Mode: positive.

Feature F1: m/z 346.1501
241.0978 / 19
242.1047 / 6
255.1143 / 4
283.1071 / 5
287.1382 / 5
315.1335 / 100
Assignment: Not annotated. Elutes at 223 s.

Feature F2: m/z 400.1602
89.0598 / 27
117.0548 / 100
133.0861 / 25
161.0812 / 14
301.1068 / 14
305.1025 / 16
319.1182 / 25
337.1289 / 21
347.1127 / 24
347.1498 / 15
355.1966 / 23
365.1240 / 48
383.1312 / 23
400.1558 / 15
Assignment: The ion is C18H26NO9+. Elutes at 244 s.
Annotated peaks: 89.0598 C4H9O2+ | 117.0548 C5H9O3+ | 133.0861 C6H13O3+ | 161.0812 C7H13O4+ | 301.1068 C17H17O5+ | 305.1025 C16H17O6+ | 319.1182 C17H19O6+ | 337.1289 C17H21O7+ | 347.1127 C18H19O7+ | 365.1240 C18H21O8+ | 400.1558 precursor

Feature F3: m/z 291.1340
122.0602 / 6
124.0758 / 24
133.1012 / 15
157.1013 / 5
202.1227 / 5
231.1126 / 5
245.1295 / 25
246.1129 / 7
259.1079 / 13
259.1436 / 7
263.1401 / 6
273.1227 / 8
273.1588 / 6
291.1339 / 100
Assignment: The ion is C15H19N2O4+. Elutes at 233 s.
Annotated peaks: 122.0602 C7H8NO+ | 124.0758 C7H10NO+ | 133.1012 C10H13+ | 157.1013 C12H13+ | 202.1227 C13H16NO+ | 231.1126 C13H15N2O2+ | 245.1295 C14H17N2O2+ | 246.1129 C14H16NO3+ | 259.1079 C14H15N2O3+ | 263.1401 C14H19N2O3+ | 273.1227 C15H17N2O3+ | 291.1339 precursor

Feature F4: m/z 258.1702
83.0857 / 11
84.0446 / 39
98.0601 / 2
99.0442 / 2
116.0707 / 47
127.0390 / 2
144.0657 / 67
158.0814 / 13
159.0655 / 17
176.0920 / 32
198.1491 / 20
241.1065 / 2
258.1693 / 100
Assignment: Likely formula C13H23NO4 ([M+H]+, ion C13H24NO4+). Likely class: Carboxylic acids and derivatives. Elutes at 233 s.
Candidates for C13H23NO4 [M+H]+, with the chance of each: COC(=O)CCC(NC1CCCCC1)C(=O)OC (in silico) 0.19 | other 0.81
Annotated peaks: 83.0857 C6H11+ | 84.0446 C4H6NO+ | 116.0707 C5H10NO2+ | 144.0657 C6H10NO3+ | 158.0814 C7H12NO3+ | 159.0655 C7H11O4+ | 176.0920 C7H14NO4+ | 198.1491 C11H20NO2+ | 258.1693 precursor

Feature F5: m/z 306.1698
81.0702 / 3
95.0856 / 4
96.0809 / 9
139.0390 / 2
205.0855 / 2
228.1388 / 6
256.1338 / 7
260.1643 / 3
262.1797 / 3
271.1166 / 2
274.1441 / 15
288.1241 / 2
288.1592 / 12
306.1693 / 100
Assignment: Likely formula C17H23NO4 ([M+H]+, ion C17H24NO4+). Elutes at 218 s.
Annotated peaks: 81.0702 C6H9+ | 95.0856 C7H11+ | 96.0809 C6H10N+ | 139.0390 C7H7O3+ | 205.0855 C12H13O3+ | 228.1388 C15H18NO+ | 256.1338 C16H18NO2+ | 260.1643 C16H22NO2+ | 262.1797 C16H24NO2+ | 274.1441 C16H20NO3+ | 288.1592 C17H22NO3+ | 306.1693 precursor

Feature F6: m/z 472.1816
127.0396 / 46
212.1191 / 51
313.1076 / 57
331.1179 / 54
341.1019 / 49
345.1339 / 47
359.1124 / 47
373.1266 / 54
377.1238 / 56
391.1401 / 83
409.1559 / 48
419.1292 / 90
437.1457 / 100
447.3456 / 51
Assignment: Likely formula C21H26O11 ([M+NH4]+, ion C21H30NO11+). Elutes at 247 s.
Annotated peaks: 127.0396 C6H7O3+ | 212.1191 C15H16O+• | 313.1076 C18H17O5+ | 331.1179 C18H19O6+ | 341.1019 C19H17O6+ | 345.1339 C19H21O6+ | 359.1124 C19H19O7+ | 377.1238 C19H21O8+ | 391.1401 C20H23O8+ | 437.1457 C21H25O10+

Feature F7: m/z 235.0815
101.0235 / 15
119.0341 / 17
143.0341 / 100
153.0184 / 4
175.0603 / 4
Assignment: Likely formula C9H14O7 ([M+H]+, ion C9H15O7+). Likely class: Carboxylic acids and derivatives. Elutes at 222 s.
Candidates for C9H14O7 [M+H]+, with the chance of each: Trimethyl citrate, COC(=O)CC(O)(CC(=O)OC)C(=O)OC 0.30 | 3-ethoxycarbonyl-3-hydroxy-5-methoxy-5-oxopentanoic acid, CCOC(=O)C(O)(CC(=O)O)CC(=O)OC 0.05 | other 0.65
Annotated peaks: 101.0235 C4H5O3+ | 119.0341 C4H7O4+ | 143.0341 C6H7O4+ | 175.0603 C7H11O5+

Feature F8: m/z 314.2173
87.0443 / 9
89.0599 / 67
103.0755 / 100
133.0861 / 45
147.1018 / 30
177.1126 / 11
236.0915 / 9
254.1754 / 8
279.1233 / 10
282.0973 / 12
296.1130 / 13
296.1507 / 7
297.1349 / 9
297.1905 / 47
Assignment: Likely formula C13H28O7 ([M+NH4]+, ion C13H32NO7+). Elutes at 220 s.
Candidates for C13H28O7 [M+NH4]+, with the chance of each: hexaethylene glycol monomethyl ether, COCCOCCOCCOCCOCCOCCO 0.46 | other 0.54
Annotated peaks: 87.0443 C4H7O2+ | 89.0599 C4H9O2+ | 103.0755 C5H11O2+ | 133.0861 C6H13O3+ | 147.1018 C7H15O3+ | 297.1905 C13H29O7+

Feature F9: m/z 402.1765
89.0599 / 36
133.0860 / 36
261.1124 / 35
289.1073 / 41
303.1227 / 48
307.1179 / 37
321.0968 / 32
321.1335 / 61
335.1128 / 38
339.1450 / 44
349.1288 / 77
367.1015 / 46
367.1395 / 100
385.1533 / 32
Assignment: Likely formula C18H24O9 ([M+NH4]+, ion C18H28NO9+). Elutes at 250 s.
Annotated peaks: 89.0599 C4H9O2+ | 133.0860 C6H13O3+ | 261.1124 C15H17O4+ | 289.1073 C16H17O5+ | 303.1227 C17H19O5+ | 307.1179 C16H19O6+ | 321.0968 C16H17O7+ | 321.1335 C17H21O6+ | 335.1128 C17H19O7+ | 339.1450 C17H23O7+ | 349.1288 C18H21O7+ | 367.1395 C18H23O8+

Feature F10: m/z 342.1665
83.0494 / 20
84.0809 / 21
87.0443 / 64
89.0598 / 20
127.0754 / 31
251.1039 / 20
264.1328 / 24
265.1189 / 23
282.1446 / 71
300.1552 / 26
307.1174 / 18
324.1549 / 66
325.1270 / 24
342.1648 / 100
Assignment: Best ion formula, uncertain: C15H24N3O6+. Elutes at 242 s.
Annotated peaks: 83.0494 C5H7O+ | 84.0809 C5H10N+ | 87.0443 C4H7O2+ | 89.0598 C4H9O2+ | 127.0754 C7H11O2+ | 251.1039 C12H15N2O4+ | 265.1189 C13H17N2O4+ | 282.1446 C13H20N3O4+ | 300.1552 C13H22N3O5+ | 324.1549 C15H22N3O5+ | 342.1648 precursor

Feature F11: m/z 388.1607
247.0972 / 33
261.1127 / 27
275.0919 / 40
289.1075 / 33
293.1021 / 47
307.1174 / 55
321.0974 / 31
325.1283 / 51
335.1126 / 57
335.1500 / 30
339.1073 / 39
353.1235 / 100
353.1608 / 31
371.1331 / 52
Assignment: The ion is C17H26NO9+. Likely class: Prenol lipids. Elutes at 248 s.
Annotated peaks: 247.0972 C14H15O4+ | 261.1127 C15H17O4+ | 275.0919 C15H15O5+ | 289.1075 C16H17O5+ | 293.1021 C15H17O6+ | 307.1174 C16H19O6+ | 321.0974 C16H17O7+ | 325.1283 C16H21O7+ | 335.1126 C17H19O7+ | 339.1073 C16H19O8+ | 353.1235 C17H21O8+ | 371.1331 C17H23O9+

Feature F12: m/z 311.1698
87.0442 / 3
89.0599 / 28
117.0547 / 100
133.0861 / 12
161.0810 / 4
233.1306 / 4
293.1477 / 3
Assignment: The ion is C13H27O8+. Likely class: Carboxylic acids and derivatives. Elutes at 225 s.
Annotated peaks: 89.0599 C4H9O2+ | 117.0547 C5H9O3+ | 133.0861 C6H13O3+ | 161.0810 C7H13O4+

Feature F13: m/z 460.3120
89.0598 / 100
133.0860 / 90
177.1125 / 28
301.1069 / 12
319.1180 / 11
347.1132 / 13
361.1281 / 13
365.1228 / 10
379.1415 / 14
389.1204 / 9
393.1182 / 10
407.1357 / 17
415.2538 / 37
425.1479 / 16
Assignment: Likely formula C20H42O10 ([M+NH4]+, ion C20H46NO10+). Likely class: Organooxygen compounds. Elutes at 231 s.
Annotated peaks: 89.0598 C4H9O2+ | 133.0860 C6H13O3+ | 177.1125 C8H17O4+ | 415.2538 C18H39O10+

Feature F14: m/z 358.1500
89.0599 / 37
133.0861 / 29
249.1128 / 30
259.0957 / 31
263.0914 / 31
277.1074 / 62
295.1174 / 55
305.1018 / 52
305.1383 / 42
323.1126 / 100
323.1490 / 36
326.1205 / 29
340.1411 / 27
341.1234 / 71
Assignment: The ion is C16H24NO8+. Elutes at 235 s.
Annotated peaks: 89.0599 C4H9O2+ | 133.0861 C6H13O3+ | 249.1128 C14H17O4+ | 263.0914 C14H15O5+ | 277.1074 C15H17O5+ | 295.1174 C15H19O6+ | 305.1018 C16H17O6+ | 323.1126 C16H19O7+ | 341.1234 C16H21O8+

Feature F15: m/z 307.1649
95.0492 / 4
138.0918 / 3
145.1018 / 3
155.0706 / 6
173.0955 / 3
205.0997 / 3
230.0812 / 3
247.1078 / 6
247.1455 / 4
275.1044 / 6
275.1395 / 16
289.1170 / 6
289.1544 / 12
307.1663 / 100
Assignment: The ion is C16H23N2O4+. Elutes at 227 s.
Annotated peaks: 95.0492 C6H7O+ | 138.0918 C8H12NO+ | 145.1018 C11H13+ | 155.0706 C8H11O3+ | 173.0955 C12H13O+ | 230.0812 C13H12NO3+ | 247.1078 C13H15N2O3+ | 275.1395 C15H19N2O3+ | 289.1544 C16H21N2O3+ | 307.1663 precursor

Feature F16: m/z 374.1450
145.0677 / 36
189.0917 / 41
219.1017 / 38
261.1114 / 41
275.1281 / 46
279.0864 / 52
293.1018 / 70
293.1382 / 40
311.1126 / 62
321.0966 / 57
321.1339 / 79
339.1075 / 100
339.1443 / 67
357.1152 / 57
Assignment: The ion is C16H24NO9+. Elutes at 236 s.
Annotated peaks: 189.0917 C12H13O2+ | 219.1017 C13H15O3+ | 261.1114 C15H17O4+ | 279.0864 C14H15O6+ | 293.1018 C15H17O6+ | 311.1126 C15H19O7+ | 321.0966 C16H17O7+ | 339.1075 C16H19O8+

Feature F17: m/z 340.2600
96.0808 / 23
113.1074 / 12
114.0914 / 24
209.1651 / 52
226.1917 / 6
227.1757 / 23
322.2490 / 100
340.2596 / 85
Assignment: The ion is C18H34N3O3+. Likely class: Lactams. Elutes at 223 s.
Annotated peaks: 96.0808 C6H10N+ | 113.1074 C6H13N2+ | 114.0914 C6H12NO+ | 209.1651 C12H21N2O+ | 226.1917 C12H24N3O+ | 227.1757 C12H23N2O2+ | 322.2490 C18H32N3O2+ | 340.2596 precursor

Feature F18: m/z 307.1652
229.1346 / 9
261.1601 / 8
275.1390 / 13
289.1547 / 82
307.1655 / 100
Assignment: The ion is C16H23N2O4+. Elutes at 249 s.
Annotated peaks: 229.1346 C14H17N2O+ | 261.1601 C15H21N2O2+ | 275.1390 C15H19N2O3+ | 289.1547 C16H21N2O3+ | 307.1655 precursor

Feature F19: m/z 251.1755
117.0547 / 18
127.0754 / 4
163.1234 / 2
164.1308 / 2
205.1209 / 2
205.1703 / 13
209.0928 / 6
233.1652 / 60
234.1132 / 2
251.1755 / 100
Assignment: Likely formula C14H22N2O2 ([M+H]+, ion C14H23N2O2+). Elutes at 240 s.
Annotated peaks: 127.0754 C7H11O2+ | 205.1703 C13H21N2+ | 233.1652 C14H21N2O+ | 251.1755 precursor

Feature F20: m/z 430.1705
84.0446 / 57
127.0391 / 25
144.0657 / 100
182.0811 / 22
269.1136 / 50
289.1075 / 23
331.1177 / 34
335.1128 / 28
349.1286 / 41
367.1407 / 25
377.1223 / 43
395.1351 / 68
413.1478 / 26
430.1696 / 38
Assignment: The ion is C19H28NO10+. Elutes at 222 s.
Annotated peaks: 127.0391 C6H7O3+ | 182.0811 C9H12NO3+ | 289.1075 C16H17O5+ | 331.1177 C18H19O6+ | 335.1128 C17H19O7+ | 349.1286 C18H21O7+ | 377.1223 C19H21O8+ | 395.1351 C19H23O9+ | 430.1696 precursor

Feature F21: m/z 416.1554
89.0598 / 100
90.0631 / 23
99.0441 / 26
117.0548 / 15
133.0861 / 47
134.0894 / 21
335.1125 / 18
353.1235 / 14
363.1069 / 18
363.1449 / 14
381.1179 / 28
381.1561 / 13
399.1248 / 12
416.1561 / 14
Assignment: Likely formula C18H22O10 ([M+NH4]+, ion C18H26NO10+). Elutes at 229 s.
Annotated peaks: 89.0598 C4H9O2+ | 99.0441 C5H7O2+ | 117.0548 C5H9O3+ | 133.0861 C6H13O3+ | 335.1125 C17H19O7+ | 353.1235 C17H21O8+ | 363.1069 C18H19O8+ | 381.1179 C18H21O9+ | 416.1561 precursor

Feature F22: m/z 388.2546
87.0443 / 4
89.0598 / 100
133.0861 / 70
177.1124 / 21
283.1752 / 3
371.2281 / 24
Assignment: Octaethylene glycol, OCCOCCOCCOCCOCCOCCOCCOCCO; C16H34O9, [M+NH4]+. No standard was run. Likely class: Organooxygen compounds. Elutes at 216 s.
Candidates for C16H34O9 [M+NH4]+, with the chance of each: Octaethylene glycol, OCCOCCOCCOCCOCCOCCOCCOCCO 0.91 | other 0.09
Annotated peaks: 87.0443 C4H7O2+ | 89.0598 C4H9O2+ | 133.0861 C6H13O3+ | 177.1124 C8H17O4+ | 371.2281 C16H35O9+

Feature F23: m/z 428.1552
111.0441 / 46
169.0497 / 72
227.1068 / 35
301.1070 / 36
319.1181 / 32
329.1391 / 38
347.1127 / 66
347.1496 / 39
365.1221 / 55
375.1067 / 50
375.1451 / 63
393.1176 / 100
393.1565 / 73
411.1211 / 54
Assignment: The ion is C19H26NO10+. Elutes at 234 s.
Annotated peaks: 111.0441 C6H7O2+ | 169.0497 C8H9O4+ | 227.1068 C15H15O2+ | 301.1070 C17H17O5+ | 319.1181 C17H19O6+ | 347.1127 C18H19O7+ | 365.1221 C18H21O8+ | 375.1067 C19H19O8+ | 393.1176 C19H21O9+

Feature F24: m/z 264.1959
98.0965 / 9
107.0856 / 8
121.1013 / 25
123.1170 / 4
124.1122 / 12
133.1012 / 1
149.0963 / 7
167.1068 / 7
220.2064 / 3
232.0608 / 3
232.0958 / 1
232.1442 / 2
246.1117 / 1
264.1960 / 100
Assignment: The ion is C16H26NO2+. Elutes at 243 s.
Annotated peaks: 98.0965 C6H12N+ | 107.0856 C8H11+ | 121.1013 C9H13+ | 123.1170 C9H15+ | 124.1122 C8H14N+ | 133.1012 C10H13+ | 149.0963 C10H13O+ | 167.1068 C10H15O2+ | 220.2064 C15H26N+ | 264.1960 precursor

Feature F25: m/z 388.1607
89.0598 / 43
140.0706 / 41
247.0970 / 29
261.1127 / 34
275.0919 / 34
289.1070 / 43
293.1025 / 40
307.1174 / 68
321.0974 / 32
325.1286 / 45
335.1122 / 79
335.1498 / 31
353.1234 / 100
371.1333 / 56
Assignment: The ion is C17H26NO9+. Likely class: Prenol lipids. Elutes at 221 s.
Annotated peaks: 89.0598 C4H9O2+ | 247.0970 C14H15O4+ | 261.1127 C15H17O4+ | 275.0919 C15H15O5+ | 289.1070 C16H17O5+ | 293.1025 C15H17O6+ | 307.1174 C16H19O6+ | 321.0974 C16H17O7+ | 325.1286 C16H21O7+ | 335.1122 C17H19O7+ | 353.1234 C17H21O8+ | 371.1333 C17H23O9+

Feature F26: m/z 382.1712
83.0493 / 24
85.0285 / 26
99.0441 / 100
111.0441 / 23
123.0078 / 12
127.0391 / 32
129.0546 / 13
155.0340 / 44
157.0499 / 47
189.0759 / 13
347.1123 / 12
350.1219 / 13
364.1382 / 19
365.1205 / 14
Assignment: Likely formula C15H24O10 ([M+NH4]+, ion C15H28NO10+). Elutes at 246 s.
Annotated peaks: 83.0493 C5H7O+ | 85.0285 C4H5O2+ | 99.0441 C5H7O2+ | 111.0441 C6H7O2+ | 127.0391 C6H7O3+ | 129.0546 C6H9O3+ | 155.0340 C7H7O4+ | 157.0499 C7H9O4+ | 189.0759 C8H13O5+ | 350.1219 C14H22O10+• | 364.1382 C15H24O10+•

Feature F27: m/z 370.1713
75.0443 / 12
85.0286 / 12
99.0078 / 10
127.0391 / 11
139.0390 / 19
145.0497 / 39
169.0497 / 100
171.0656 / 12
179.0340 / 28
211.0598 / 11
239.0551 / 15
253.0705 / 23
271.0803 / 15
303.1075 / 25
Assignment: Likely formula C14H24O10 ([M+NH4]+, ion C14H28NO10+). Elutes at 217 s.
Annotated peaks: 75.0443 C3H7O2+ | 85.0286 C4H5O2+ | 99.0078 C4H3O3+ | 127.0391 C6H7O3+ | 139.0390 C7H7O3+ | 145.0497 C6H9O4+ | 169.0497 C8H9O4+ | 171.0656 C8H11O4+ | 179.0340 C9H7O4+ | 239.0551 C11H11O6+ | 253.0705 C12H13O6+ | 303.1075 C13H19O8+

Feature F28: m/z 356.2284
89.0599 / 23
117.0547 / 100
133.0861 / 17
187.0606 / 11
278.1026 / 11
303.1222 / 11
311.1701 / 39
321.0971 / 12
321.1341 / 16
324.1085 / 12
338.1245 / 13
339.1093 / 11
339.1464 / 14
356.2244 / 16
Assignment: Likely formula C15H30O8 ([M+NH4]+, ion C15H34NO8+). Elutes at 225 s.
Annotated peaks: 89.0599 C4H9O2+ | 117.0547 C5H9O3+ | 133.0861 C6H13O3+ | 187.0606 C8H11O5+ | 311.1701 C13H27O8+ | 356.2244 precursor

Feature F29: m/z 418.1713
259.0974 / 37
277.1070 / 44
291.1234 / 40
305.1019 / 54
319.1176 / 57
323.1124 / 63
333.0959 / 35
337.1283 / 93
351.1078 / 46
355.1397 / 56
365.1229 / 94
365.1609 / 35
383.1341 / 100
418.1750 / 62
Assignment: Likely formula C18H24O10 ([M+NH4]+, ion C18H28NO10+). Elutes at 239 s.
Annotated peaks: 259.0974 C15H15O4+ | 277.1070 C15H17O5+ | 291.1234 C16H19O5+ | 305.1019 C16H17O6+ | 319.1176 C17H19O6+ | 323.1124 C16H19O7+ | 337.1283 C17H21O7+ | 351.1078 C17H19O8+ | 355.1397 C17H23O8+ | 365.1229 C18H21O8+ | 383.1341 C18H23O9+ | 418.1750 precursor

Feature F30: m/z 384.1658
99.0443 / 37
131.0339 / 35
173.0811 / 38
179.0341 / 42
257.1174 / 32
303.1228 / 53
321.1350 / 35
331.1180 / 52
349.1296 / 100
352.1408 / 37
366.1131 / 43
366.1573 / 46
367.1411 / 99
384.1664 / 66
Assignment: The ion is C18H26NO8+. Elutes at 233 s.
Annotated peaks: 99.0443 C5H7O2+ | 131.0339 C5H7O4+ | 173.0811 C8H13O4+ | 179.0341 C9H7O4+ | 257.1174 C16H17O3+ | 303.1228 C17H19O5+ | 331.1180 C18H19O6+ | 349.1296 C18H21O7+ | 384.1664 precursor

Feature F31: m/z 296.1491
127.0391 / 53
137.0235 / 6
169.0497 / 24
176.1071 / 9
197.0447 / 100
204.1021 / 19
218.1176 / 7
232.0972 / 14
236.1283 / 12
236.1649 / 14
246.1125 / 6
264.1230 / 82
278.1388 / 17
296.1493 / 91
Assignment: The ion is C15H22NO5+. Elutes at 230 s.
Annotated peaks: 127.0391 C6H7O3+ | 137.0235 C7H5O3+ | 169.0497 C8H9O4+ | 176.1071 C11H14NO+ | 197.0447 C9H9O5+ | 204.1021 C12H14NO2+ | 218.1176 C13H16NO2+ | 232.0972 C13H14NO3+ | 236.1283 C13H18NO3+ | 246.1125 C14H16NO3+ | 264.1230 C14H18NO4+ | 278.1388 C15H20NO4+ | 296.1493 precursor

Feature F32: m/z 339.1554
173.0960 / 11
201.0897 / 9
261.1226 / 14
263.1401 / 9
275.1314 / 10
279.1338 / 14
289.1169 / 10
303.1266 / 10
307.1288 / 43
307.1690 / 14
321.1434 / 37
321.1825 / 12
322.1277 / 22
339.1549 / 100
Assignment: The ion is C16H23N2O6+. Elutes at 228 s.
Annotated peaks: 173.0960 C12H13O+ | 261.1226 C14H17N2O3+ | 263.1401 C14H19N2O3+ | 279.1338 C14H19N2O4+ | 307.1288 C15H19N2O5+ | 322.1277 C16H20NO6+ | 339.1549 precursor

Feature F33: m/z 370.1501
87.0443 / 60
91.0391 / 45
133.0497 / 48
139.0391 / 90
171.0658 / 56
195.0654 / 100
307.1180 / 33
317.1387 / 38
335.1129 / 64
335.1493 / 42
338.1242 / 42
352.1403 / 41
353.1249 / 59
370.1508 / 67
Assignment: The ion is C17H24NO8+. Elutes at 239 s.
Annotated peaks: 87.0443 C4H7O2+ | 91.0391 C3H7O3+ | 133.0497 C5H9O4+ | 139.0391 C7H7O3+ | 171.0658 C8H11O4+ | 195.0654 C10H11O4+ | 307.1180 C16H19O6+ | 335.1129 C17H19O7+ | 338.1242 C16H20NO7+ | 352.1403 C17H22NO7+ | 370.1508 precursor

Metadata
Study organism: Coral reef
Study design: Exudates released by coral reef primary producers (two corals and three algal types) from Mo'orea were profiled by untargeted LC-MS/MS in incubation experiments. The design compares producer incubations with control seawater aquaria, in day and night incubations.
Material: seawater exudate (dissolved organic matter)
Setting: coral reef, Mo'orea (mesocosm incubation)
Dataset: IIN - Coral Reef Metabolites Moorea
Repository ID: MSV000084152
